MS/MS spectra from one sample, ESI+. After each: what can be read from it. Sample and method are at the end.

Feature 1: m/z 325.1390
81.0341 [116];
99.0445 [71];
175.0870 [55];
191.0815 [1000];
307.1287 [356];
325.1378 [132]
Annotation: Ion formula C15H21N2O6+; adduct and structure open. Likely class: Diazanaphthalenes. tR 3.7 min.
Assigned peaks: 81.0341 = C5H5O+ | 99.0445 = C5H7O2+ | 175.0870 = C10H11N2O+ (loss of C5H10O5) | 191.0815 = C10H11N2O2+ (loss of C5H10O4) | 307.1287 = C15H19N2O5+ (loss of H2O) | 325.1378 = C15H21N2O6+ (precursor)

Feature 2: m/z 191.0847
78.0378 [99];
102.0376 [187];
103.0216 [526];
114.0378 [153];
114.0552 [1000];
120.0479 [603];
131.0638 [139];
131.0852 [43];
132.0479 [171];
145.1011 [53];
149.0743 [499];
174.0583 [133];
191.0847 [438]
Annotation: Ion formula C7H15N2O2S+; adduct and structure open. tR 3.8 min.
Assigned peaks: 78.0378 = C2H8NS+ (loss of C5H7NO2) | 102.0376 = C4H8NS+ (loss of C3H7NO2) | 103.0216 = C4H7OS+ (loss of C3H8N2O) | 114.0378 = C5H8NS+ (loss of C2H7NO2) | 114.0552 = C5H8NO2+ (loss of C2H7NS) | 120.0479 = C4H10NOS+ (loss of C3H5NO) | 131.0638 = C5H11N2S+ (loss of C2H4O2) | 132.0479 = C5H10NOS+ (loss of C2H5NO) | 149.0743 = C5H13N2OS+ (loss of C2H2O) | 174.0583 = C7H12NO2S+ (loss of NH3) | 191.0847 = C7H15N2O2S+ (precursor)

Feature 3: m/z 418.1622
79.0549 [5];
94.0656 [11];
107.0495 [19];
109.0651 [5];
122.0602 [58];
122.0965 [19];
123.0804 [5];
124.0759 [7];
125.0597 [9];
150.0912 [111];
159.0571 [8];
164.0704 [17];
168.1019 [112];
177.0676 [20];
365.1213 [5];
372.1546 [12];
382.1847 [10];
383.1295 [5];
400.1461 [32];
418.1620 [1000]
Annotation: Ion C19H29ClNO7+, likely [M+H]+ of C19H28ClNO7; structure open. tR 3.8 min.
Assigned peaks: 79.0549 = C6H7+ | 94.0656 = C6H8N+ | 107.0495 = C7H7O+ | 109.0651 = C7H9O+ | 122.0602 = C7H8NO+ | 122.0965 = C8H12N+ | 123.0804 = C8H11O+ | 124.0759 = C7H10NO+ | 125.0597 = C7H9O2+ | 150.0912 = C9H12NO+ | 159.0571 = C8H12ClO+ | 164.0704 = C9H10NO2+ | 168.1019 = C9H14NO2+ | 177.0676 = C8H14ClO2+ | 418.1620 = C19H29ClNO7+ (precursor)
Possible structures for C19H28ClNO7 [M+H]+ (probability): Deactyldoronine, CC1CC(O)(C(C)Cl)C(=O)OC2CCN(C)CC=C(COC(=O)C1(C)O)C2=O: 30% | CC1C(C)C(O)(CCl)C(=O)OC2CCN(C)CC=C(COC(=O)C1(C)O)C2=O (in silico): 4% | none of these: 66%

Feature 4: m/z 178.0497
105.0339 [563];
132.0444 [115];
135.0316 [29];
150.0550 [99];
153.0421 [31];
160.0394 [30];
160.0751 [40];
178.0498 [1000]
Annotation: Ion formula C9H8NO3+; adduct and structure open. tR 3.8 min.
Assigned peaks: 105.0339 = C7H5O+ (loss of C2H3NO2) | 132.0444 = C8H6NO+ (loss of CH2O2) | 150.0550 = C8H8NO2+ (loss of CO) | 160.0394 = C9H6NO2+ (loss of H2O) | 178.0498 = C9H8NO3+ (precursor)

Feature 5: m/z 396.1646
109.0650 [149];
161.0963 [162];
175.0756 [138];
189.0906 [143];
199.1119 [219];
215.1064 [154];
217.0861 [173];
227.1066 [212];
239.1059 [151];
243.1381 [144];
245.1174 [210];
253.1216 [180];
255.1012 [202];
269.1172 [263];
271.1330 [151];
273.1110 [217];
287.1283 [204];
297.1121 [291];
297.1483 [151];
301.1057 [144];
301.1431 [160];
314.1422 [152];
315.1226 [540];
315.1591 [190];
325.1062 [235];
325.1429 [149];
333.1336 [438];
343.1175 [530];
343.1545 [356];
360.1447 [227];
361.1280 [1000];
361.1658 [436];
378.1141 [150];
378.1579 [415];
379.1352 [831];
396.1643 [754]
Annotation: Ion formula C19H26NO8+; adduct and structure open. tR 3.9 min.
Assigned peaks: 109.0650 = C7H9O+ | 161.0963 = C11H13O+ | 175.0756 = C11H11O2+ | 189.0906 = C12H13O2+ | 199.1119 = C14H15O+ (loss of C5H11NO7) | 215.1064 = C14H15O2+ (loss of C5H11NO6) | 217.0861 = C13H13O3+ (loss of C6H13NO5) | 227.1066 = C15H15O2+ (loss of C4H11NO6) | 243.1381 = C16H19O2+ (loss of C3H7NO6) | 245.1174 = C15H17O3+ (loss of C4H9NO5) | 255.1012 = C16H15O3+ (loss of C3H11NO5) | 269.1172 = C17H17O3+ (loss of C2H9NO5) | 271.1330 = C17H19O3+ (loss of C2H7NO5) | 287.1283 = C17H19O4+ (loss of C2H7NO4) | 297.1121 = C18H17O4+ (loss of CH9NO4) | 301.1431 = C18H21O4+ (loss of CH5NO4) | 315.1226 = C18H19O5+ (loss of CH7NO3) | 333.1336 = C18H21O6+ (loss of CH5NO2) | 343.1175 = C19H19O6+ (loss of 2 H2O + NH3) | 360.1447 = C19H22NO6+ (loss of 2 H2O) | 361.1280 = C19H21O7+ (loss of H2O + NH3) | 396.1643 = C19H26NO8+ (precursor)

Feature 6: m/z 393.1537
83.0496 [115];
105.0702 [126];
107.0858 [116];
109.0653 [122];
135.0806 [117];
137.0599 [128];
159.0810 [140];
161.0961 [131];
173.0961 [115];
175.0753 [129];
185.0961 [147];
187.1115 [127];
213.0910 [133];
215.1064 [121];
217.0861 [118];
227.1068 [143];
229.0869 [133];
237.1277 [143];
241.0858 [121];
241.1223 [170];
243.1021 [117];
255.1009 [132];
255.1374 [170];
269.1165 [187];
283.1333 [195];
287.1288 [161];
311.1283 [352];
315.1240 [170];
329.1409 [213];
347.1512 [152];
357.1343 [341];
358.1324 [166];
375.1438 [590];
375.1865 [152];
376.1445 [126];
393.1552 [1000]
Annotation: Ion C20H25O8+, likely [M+H]+ of C20H24O8; structure open. tR 3.9 min.
Assigned peaks: 83.0496 = C5H7O+ | 105.0702 = C8H9+ | 107.0858 = C8H11+ | 109.0653 = C7H9O+ | 137.0599 = C8H9O2+ | 159.0810 = C11H11O+ | 161.0961 = C11H13O+ | 173.0961 = C12H13O+ | 175.0753 = C11H11O2+ | 185.0961 = C13H13O+ | 187.1115 = C13H15O+ | 213.0910 = C14H13O2+ (loss of C6H12O6) | 215.1064 = C14H15O2+ (loss of C6H10O6) | 217.0861 = C13H13O3+ (loss of C7H12O5) | 227.1068 = C15H15O2+ (loss of C5H10O6) | 229.0869 = C14H13O3+ (loss of C6H12O5) | 237.1277 = C17H17O+ (loss of C3H8O7) | 241.0858 = C15H13O3+ (loss of C5H12O5) | 241.1223 = C16H17O2+ (loss of C4H8O6) | 243.1021 = C15H15O3+ (loss of C5H10O5) | 283.1333 = C18H19O3+ (loss of C2H6O5) | 287.1288 = C17H19O4+ (loss of C3H6O4) | 311.1283 = C19H19O4+ (loss of CH6O4) | 315.1240 = C18H19O5+ (loss of C2H6O3) | 357.1343 = C20H21O6+ (loss of 2 H2O) | 375.1438 = C20H23O7+ (loss of H2O) | 393.1552 = C20H25O8+ (precursor)

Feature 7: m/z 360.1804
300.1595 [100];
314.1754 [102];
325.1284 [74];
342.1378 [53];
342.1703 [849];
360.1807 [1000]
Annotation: Ion formula C20H26NO5+; adduct and structure open. tR 3.9 min.
Assigned peaks: 300.1595 = C18H22NO3+ (loss of C2H4O2) | 314.1754 = C19H24NO3+ (loss of CH2O2) | 342.1703 = C20H24NO4+ (loss of H2O) | 360.1807 = C20H26NO5+ (precursor)

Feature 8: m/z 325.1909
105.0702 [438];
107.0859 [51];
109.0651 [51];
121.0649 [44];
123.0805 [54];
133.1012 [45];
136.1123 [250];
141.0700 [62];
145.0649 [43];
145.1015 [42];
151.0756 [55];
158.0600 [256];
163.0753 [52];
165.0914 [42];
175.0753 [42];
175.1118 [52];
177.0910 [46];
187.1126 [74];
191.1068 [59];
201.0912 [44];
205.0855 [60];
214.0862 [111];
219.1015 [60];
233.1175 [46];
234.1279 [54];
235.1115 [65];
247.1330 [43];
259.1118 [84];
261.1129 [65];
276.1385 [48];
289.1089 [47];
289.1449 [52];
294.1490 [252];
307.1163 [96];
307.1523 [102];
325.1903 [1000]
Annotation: Ion formula C20H25N2O2+; adduct and structure open. tR 4.0 min.
Assigned peaks: 105.0702 = C8H9+ | 107.0859 = C8H11+ | 109.0651 = C7H9O+ | 121.0649 = C8H9O+ | 123.0805 = C8H11O+ | 133.1012 = C10H13+ (loss of C10H12N2O2) | 136.1123 = C9H14N+ (loss of C11H11NO2) | 141.0700 = C11H9+ (loss of C9H16N2O2) | 145.0649 = C10H9O+ (loss of C10H16N2O) | 145.1015 = C11H13+ (loss of C9H12N2O2) | 151.0756 = C9H11O2+ (loss of C11H14N2) | 158.0600 = C10H8NO+ (loss of C10H17NO) | 163.0753 = C10H11O2+ (loss of C10H14N2) | 165.0914 = C10H13O2+ (loss of C10H12N2) | 175.0753 = C11H11O2+ (loss of C9H14N2) | 175.1118 = C12H15O+ (loss of C8H10N2O) | 177.0910 = C11H13O2+ (loss of C9H12N2) | 187.1126 = C13H15O+ (loss of C7H10N2O) | 191.1068 = C12H15O2+ (loss of C8H10N2) | 201.0912 = C13H13O2+ (loss of C7H12N2) | 214.0862 = C13H12NO2+ (loss of C7H13N) | 234.1279 = C17H16N+ (loss of C3H9NO2) | 235.1115 = C17H15O+ (loss of C3H10N2O) | 276.1385 = C19H18NO+ (loss of CH7NO) | 294.1490 = C19H20NO2+ (loss of CH5N) | 325.1903 = C20H25N2O2+ (precursor)

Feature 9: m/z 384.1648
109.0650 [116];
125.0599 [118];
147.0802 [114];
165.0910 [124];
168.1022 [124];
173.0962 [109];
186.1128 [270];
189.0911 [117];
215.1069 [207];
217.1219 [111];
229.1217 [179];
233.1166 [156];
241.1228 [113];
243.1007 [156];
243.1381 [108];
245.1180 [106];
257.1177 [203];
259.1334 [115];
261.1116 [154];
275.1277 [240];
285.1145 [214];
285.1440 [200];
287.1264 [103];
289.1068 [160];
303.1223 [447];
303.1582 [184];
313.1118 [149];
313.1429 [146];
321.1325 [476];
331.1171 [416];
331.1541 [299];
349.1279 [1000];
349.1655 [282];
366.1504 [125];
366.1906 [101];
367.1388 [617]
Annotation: Ion formula C18H26NO8+; adduct and structure open. tR 4.0 min.
Assigned peaks: 109.0650 = C7H9O+ | 125.0599 = C7H9O2+ | 147.0802 = C10H11O+ | 165.0910 = C10H13O2+ | 168.1022 = C9H14NO2+ | 173.0962 = C12H13O+ | 186.1128 = C9H16NO3+ (loss of C9H10O5) | 189.0911 = C12H13O2+ (loss of C6H13NO6) | 215.1069 = C14H15O2+ (loss of C4H11NO6) | 217.1219 = C14H17O2+ (loss of C4H9NO6) | 241.1228 = C16H17O2+ (loss of C2H9NO6) | 243.1381 = C16H19O2+ (loss of C2H7NO6) | 245.1180 = C15H17O3+ (loss of C3H9NO5) | 257.1177 = C16H17O3+ (loss of C2H9NO5) | 259.1334 = C16H19O3+ (loss of C2H7NO5) | 275.1277 = C16H19O4+ (loss of C2H7NO4) | 289.1068 = C16H17O5+ (loss of C2H9NO3) | 303.1223 = C17H19O5+ (loss of CH7NO3) | 349.1279 = C18H21O7+ (loss of H2O + NH3) | 367.1388 = C18H23O8+ (loss of NH3)

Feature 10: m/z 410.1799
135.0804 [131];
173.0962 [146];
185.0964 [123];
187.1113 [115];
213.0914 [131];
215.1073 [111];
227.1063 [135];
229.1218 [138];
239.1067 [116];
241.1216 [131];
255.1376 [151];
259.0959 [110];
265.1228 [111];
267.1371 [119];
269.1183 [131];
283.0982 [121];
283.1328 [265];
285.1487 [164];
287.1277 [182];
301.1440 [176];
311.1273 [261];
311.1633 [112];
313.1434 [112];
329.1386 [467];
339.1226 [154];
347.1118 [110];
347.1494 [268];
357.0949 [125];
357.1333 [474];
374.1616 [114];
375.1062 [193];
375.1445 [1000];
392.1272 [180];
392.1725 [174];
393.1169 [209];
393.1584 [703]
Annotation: Ion C20H28NO8+, likely [M+NH4]+ of C20H24O8; structure open. tR 4.0 min.
Assigned peaks: 173.0962 = C12H13O+ | 185.0964 = C13H13O+ | 187.1113 = C13H15O+ | 213.0914 = C14H13O2+ (loss of C6H15NO6) | 215.1073 = C14H15O2+ (loss of C6H13NO6) | 227.1063 = C15H15O2+ (loss of C5H13NO6) | 229.1218 = C15H17O2+ (loss of C5H11NO6) | 255.1376 = C17H19O2+ (loss of C3H9NO6) | 265.1228 = C18H17O2+ (loss of C2H11NO6) | 269.1183 = C17H17O3+ (loss of C3H11NO5) | 283.1328 = C18H19O3+ (loss of C2H9NO5) | 285.1487 = C18H21O3+ (loss of C2H7NO5) | 287.1277 = C17H19O4+ (loss of C3H9NO4) | 301.1440 = C18H21O4+ (loss of C2H7NO4) | 313.1434 = C19H21O4+ (loss of CH7NO4) | 329.1386 = C19H21O5+ (loss of CH7NO3) | 339.1226 = C20H19O5+ (loss of H9NO3) | 347.1494 = C19H23O6+ (loss of CH5NO2) | 357.1333 = C20H21O6+ (loss of 2 H2O + NH3) | 374.1616 = C20H24NO6+ (loss of 2 H2O) | 375.1445 = C20H23O7+ (loss of H2O + NH3)

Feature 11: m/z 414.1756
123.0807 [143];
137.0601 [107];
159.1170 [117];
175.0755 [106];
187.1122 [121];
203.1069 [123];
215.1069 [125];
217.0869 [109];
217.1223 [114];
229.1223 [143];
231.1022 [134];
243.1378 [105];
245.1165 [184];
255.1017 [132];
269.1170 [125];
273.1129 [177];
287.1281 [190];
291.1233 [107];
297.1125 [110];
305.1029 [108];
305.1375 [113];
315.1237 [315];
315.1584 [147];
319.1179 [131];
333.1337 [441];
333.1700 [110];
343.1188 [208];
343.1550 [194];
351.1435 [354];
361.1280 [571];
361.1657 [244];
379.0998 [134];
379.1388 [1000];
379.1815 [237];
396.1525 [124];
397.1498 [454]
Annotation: Ion C19H28NO9+, likely [M+NH4]+ of C19H24O9; structure open. tR 4.0 min.
Assigned peaks: 123.0807 = C8H11O+ | 137.0601 = C8H9O2+ | 159.1170 = C12H15+ | 175.0755 = C11H11O2+ | 187.1122 = C13H15O+ | 203.1069 = C13H15O2+ | 215.1069 = C14H15O2+ (loss of C5H13NO7) | 217.0869 = C13H13O3+ (loss of C6H15NO6) | 217.1223 = C14H17O2+ (loss of C5H11NO7) | 229.1223 = C15H17O2+ (loss of C4H11NO7) | 231.1022 = C14H15O3+ (loss of C5H13NO6) | 243.1378 = C16H19O2+ (loss of C3H9NO7) | 255.1017 = C16H15O3+ (loss of C3H13NO6) | 269.1170 = C17H17O3+ (loss of C2H11NO6) | 273.1129 = C16H17O4+ (loss of C3H11NO5) | 287.1281 = C17H19O4+ (loss of C2H9NO5) | 291.1233 = C16H19O5+ (loss of C3H9NO4) | 297.1125 = C18H17O4+ (loss of CH11NO5) | 305.1029 = C16H17O6+ (loss of C3H11NO3) | 315.1237 = C18H19O5+ (loss of CH9NO4) | 319.1179 = C17H19O6+ (loss of C2H9NO3) | 333.1337 = C18H21O6+ (loss of CH7NO3) | 343.1188 = C19H19O6+ (loss of H9NO3) | 351.1435 = C18H23O7+ (loss of CH5NO2) | 361.1280 = C19H21O7+ (loss of 2 H2O + NH3) | 379.1388 = C19H23O8+ (loss of H2O + NH3) | 397.1498 = C19H25O9+ (loss of NH3)

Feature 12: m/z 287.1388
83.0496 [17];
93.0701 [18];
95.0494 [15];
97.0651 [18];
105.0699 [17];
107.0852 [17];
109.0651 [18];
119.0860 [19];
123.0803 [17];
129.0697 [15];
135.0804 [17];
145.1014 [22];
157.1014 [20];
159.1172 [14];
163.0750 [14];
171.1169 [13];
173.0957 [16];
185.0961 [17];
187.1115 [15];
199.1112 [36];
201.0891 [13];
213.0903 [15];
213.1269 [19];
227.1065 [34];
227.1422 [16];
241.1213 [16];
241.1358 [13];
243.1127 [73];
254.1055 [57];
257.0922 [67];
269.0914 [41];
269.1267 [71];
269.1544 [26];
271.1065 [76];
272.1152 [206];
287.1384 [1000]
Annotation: Ion C16H19N2O3+, likely [M+H]+ of C16H18N2O3; structure open. tR 4.0 min.
Assigned peaks: 83.0496 = C5H7O+ | 93.0701 = C7H9+ (loss of C9H10N2O3) | 95.0494 = C6H7O+ (loss of C10H12N2O2) | 97.0651 = C6H9O+ (loss of C10H10N2O2) | 105.0699 = C8H9+ (loss of C8H10N2O3) | 107.0852 = C8H11+ (loss of C8H8N2O3) | 109.0651 = C7H9O+ (loss of C9H10N2O2) | 119.0860 = C9H11+ (loss of C7H8N2O3) | 123.0803 = C8H11O+ (loss of C8H8N2O2) | 129.0697 = C10H9+ (loss of C6H10N2O3) | 145.1014 = C11H13+ (loss of C5H6N2O3) | 157.1014 = C12H13+ (loss of C4H6N2O3) | 159.1172 = C12H15+ (loss of C4H4N2O3) | 163.0750 = C10H11O2+ (loss of C6H8N2O) | 171.1169 = C13H15+ (loss of C3H4N2O3) | 173.0957 = C12H13O+ (loss of C4H6N2O2) | 185.0961 = C13H13O+ (loss of C3H6N2O2) | 187.1115 = C13H15O+ (loss of C3H4N2O2) | 199.1112 = C14H15O+ (loss of C2H4N2O2) | 213.1269 = C15H17O+ (loss of CH2N2O2) | 227.1065 = C15H15O2+ (loss of CH4N2O) | 243.1127 = C14H15N2O2+ (loss of C2H4O) | 254.1055 = C15H14N2O2+• | 257.0922 = C14H13N2O3+ (loss of C2H6) | 272.1152 = C15H16N2O3+• | 287.1384 = C16H19N2O3+ (precursor)
Possible structures for C16H18N2O3 [M+H]+ (probability): COc1ccc2c(c1OC)CCn1c(N)cc(=O)c(C)c1-2: 7% | COc1cc2c(cc1OC)-c1c3n(c(=O)n1CC2)CCC3: 3% | none of these: 90%

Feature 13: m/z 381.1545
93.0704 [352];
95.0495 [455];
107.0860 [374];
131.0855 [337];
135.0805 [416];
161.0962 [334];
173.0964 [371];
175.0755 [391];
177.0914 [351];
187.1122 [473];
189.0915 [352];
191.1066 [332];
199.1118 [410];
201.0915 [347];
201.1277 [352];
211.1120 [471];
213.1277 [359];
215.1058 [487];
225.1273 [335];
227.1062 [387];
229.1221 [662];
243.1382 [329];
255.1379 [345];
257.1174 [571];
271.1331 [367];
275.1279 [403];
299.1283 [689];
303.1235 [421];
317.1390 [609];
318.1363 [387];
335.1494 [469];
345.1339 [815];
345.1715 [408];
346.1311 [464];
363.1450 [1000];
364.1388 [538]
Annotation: No annotation. tR 4.1 min.

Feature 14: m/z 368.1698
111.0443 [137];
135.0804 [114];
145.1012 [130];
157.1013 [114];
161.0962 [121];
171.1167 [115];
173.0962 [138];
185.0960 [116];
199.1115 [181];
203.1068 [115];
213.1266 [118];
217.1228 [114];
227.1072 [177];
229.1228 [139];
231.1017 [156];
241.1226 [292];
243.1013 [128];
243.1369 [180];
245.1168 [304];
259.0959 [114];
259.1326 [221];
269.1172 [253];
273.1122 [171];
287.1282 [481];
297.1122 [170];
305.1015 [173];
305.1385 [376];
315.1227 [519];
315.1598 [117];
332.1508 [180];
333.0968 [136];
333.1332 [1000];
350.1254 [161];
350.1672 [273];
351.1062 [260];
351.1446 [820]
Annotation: Ion C18H26NO7+, likely [M+NH4]+ of C18H22O7; structure open. tR 4.1 min.
Assigned peaks: 111.0443 = C6H7O2+ | 145.1012 = C11H13+ | 157.1013 = C12H13+ | 161.0962 = C11H13O+ | 171.1167 = C13H15+ (loss of C5H11NO7) | 173.0962 = C12H13O+ (loss of C6H13NO6) | 185.0960 = C13H13O+ (loss of C5H13NO6) | 199.1115 = C14H15O+ (loss of C4H11NO6) | 203.1068 = C13H15O2+ (loss of C5H11NO5) | 217.1228 = C14H17O2+ (loss of C4H9NO5) | 227.1072 = C15H15O2+ (loss of C3H11NO5) | 229.1228 = C15H17O2+ (loss of C3H9NO5) | 231.1017 = C14H15O3+ (loss of C4H11NO4) | 241.1226 = C16H17O2+ (loss of C2H9NO5) | 243.1013 = C15H15O3+ (loss of C3H11NO4) | 245.1168 = C15H17O3+ (loss of C3H9NO4) | 259.1326 = C16H19O3+ (loss of C2H7NO4) | 269.1172 = C17H17O3+ (loss of CH9NO4) | 273.1122 = C16H17O4+ (loss of C2H9NO3) | 287.1282 = C17H19O4+ (loss of CH7NO3) | 297.1122 = C18H17O4+ (loss of H9NO3) | 305.1385 = C17H21O5+ (loss of CH5NO2) | 315.1227 = C18H19O5+ (loss of 2 H2O + NH3) | 332.1508 = C18H22NO5+ (loss of 2 H2O) | 333.1332 = C18H21O6+ (loss of H2O + NH3) | 351.1446 = C18H23O7+ (loss of NH3)

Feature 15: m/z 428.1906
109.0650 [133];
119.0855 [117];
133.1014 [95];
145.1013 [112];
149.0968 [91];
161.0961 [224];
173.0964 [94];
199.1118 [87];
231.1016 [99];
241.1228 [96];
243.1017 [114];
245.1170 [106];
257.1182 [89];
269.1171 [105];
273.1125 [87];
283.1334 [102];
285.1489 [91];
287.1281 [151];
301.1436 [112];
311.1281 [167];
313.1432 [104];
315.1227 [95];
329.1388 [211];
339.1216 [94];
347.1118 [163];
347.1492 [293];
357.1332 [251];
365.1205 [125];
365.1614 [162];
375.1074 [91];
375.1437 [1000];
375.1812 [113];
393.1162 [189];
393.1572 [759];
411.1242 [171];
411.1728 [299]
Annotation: Ion C20H30NO9+, likely [M+NH4]+ of C20H26O9; structure open. tR 4.1 min.
Assigned peaks: 109.0650 = C7H9O+ | 119.0855 = C9H11+ | 133.1014 = C10H13+ | 145.1013 = C11H13+ | 149.0968 = C10H13O+ | 161.0961 = C11H13O+ | 173.0964 = C12H13O+ | 199.1118 = C14H15O+ | 231.1016 = C14H15O3+ (loss of C6H15NO6) | 245.1170 = C15H17O3+ (loss of C5H13NO6) | 269.1171 = C17H17O3+ (loss of C3H13NO6) | 283.1334 = C18H19O3+ (loss of C2H11NO6) | 285.1489 = C18H21O3+ (loss of C2H9NO6) | 287.1281 = C17H19O4+ (loss of C3H11NO5) | 301.1436 = C18H21O4+ (loss of C2H9NO5) | 311.1281 = C19H19O4+ (loss of CH11NO5) | 313.1432 = C19H21O4+ (loss of CH9NO5) | 315.1227 = C18H19O5+ (loss of C2H11NO4) | 329.1388 = C19H21O5+ (loss of CH9NO4) | 347.1492 = C19H23O6+ (loss of CH7NO3) | 357.1332 = C20H21O6+ (loss of H9NO3) | 375.1437 = C20H23O7+ (loss of 2 H2O + NH3)

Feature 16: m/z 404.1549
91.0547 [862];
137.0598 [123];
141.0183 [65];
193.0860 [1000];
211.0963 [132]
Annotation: Ion C17H26NO10+, likely [M+NH4]+ of C17H22O10; structure open. tR 4.2 min.
Assigned peaks: 91.0547 = C7H7+ | 137.0598 = C8H9O2+ | 141.0183 = C6H5O4+ | 193.0860 = C11H13O3+ | 211.0963 = C11H15O4+ (loss of C6H11NO6)
Possible structures for C17H22O10 [M+NH4]+ (probability): O=C(Cc1ccccc1)OCC(CO)OC1OC(C(=O)O)C(O)C(O)C1O (in silico): 7% | O=C(Cc1ccccc1)OCC(O)COC1OC(C(=O)O)C(O)C(O)C1O (in silico): 4% | none of these: 89%

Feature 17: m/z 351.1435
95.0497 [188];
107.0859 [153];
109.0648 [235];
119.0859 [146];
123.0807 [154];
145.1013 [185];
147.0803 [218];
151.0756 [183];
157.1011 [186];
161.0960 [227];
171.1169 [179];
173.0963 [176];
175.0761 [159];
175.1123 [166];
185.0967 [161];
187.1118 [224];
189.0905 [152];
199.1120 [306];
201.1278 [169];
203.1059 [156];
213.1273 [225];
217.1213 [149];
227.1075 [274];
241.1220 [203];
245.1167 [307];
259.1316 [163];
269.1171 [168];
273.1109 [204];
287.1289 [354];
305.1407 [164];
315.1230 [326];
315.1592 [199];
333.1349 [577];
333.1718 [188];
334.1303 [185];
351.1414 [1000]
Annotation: Unassigned. tR 4.2 min.

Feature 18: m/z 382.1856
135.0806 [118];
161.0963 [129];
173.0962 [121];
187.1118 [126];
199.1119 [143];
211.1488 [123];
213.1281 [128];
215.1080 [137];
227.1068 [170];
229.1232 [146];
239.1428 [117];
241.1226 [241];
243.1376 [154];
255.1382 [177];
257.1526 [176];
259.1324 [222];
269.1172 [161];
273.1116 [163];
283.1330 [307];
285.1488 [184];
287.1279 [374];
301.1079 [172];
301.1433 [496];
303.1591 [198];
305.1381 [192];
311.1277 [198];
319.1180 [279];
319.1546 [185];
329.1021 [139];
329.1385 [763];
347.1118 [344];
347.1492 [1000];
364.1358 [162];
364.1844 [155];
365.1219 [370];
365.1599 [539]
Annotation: Not annotated. tR 4.3 min.

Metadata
Source given for the study: environmental samples
Acquired on: Q Exactive
Preparation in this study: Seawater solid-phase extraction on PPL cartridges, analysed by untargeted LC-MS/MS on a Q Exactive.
Material: coastal sea water DOM
Extract: PPL solid-phase extraction
Study: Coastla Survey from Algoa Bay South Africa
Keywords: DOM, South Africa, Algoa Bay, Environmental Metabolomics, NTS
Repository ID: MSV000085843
